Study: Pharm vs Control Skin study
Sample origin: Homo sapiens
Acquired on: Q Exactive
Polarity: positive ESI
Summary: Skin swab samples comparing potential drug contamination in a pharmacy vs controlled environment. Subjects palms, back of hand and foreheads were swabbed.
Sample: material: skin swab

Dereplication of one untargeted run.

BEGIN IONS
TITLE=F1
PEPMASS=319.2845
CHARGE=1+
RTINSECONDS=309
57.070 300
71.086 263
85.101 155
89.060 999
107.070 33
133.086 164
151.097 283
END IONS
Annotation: Level 2: Triethylene Glycol Monododecyl Ether | C18H38O4 | [M+H]+ | O(CCCCCCCCCCCC)CCOCCOCCO The spectrum does not place double bonds or branches.
Fragment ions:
  151.097: C6H15O4+
  107.070: C4H11O3+
  85.101: C6H13+
  71.086: C5H11+
  57.070: C4H9+

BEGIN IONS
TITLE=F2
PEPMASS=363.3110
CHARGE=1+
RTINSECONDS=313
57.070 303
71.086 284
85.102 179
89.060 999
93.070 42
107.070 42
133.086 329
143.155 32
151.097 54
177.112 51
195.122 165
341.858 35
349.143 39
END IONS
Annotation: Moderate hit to 3,6,9,12-Tetraoxatetracosan-1-ol, CCCCCCCCCCCCOCCOCCOCCOCCO; C20H42O5 as [M+H]+. The formula is firmer than the structure. Chain, branch and double-bond positions are not determined.
Fragment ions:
  195.122: C8H19O5+
  151.097: C6H15O4+
  107.070: C4H11O3+
  85.102: C6H13+
  71.086: C5H11+
  57.070: C4H9+

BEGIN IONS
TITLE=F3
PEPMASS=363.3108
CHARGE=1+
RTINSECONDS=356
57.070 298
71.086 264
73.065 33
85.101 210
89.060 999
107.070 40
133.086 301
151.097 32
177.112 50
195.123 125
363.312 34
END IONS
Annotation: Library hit: 3,6,9,12-Tetraoxatetracosan-1-ol; C20H42O5; [M+H]+; C(CC)CCCCCCCCCOCCOCCOCCOCCO. Branching and double-bond position are not determined by this spectrum.
Fragment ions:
  363.312: precursor
  195.123: C8H19O5+
  151.097: C6H15O4+
  107.070: C4H11O3+
  85.101: C6H13+
  73.065: C4H9O+
  71.086: C5H11+
  57.070: C4H9+

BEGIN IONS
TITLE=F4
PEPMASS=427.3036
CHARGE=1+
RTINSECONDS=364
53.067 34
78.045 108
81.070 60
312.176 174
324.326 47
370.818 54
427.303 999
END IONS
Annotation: No confident match or formula.

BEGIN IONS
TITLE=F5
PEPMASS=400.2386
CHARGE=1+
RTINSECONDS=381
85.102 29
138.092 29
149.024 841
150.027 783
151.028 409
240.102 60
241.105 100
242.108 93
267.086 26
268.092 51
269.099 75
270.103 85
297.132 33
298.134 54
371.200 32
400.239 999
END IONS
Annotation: Not annotated.
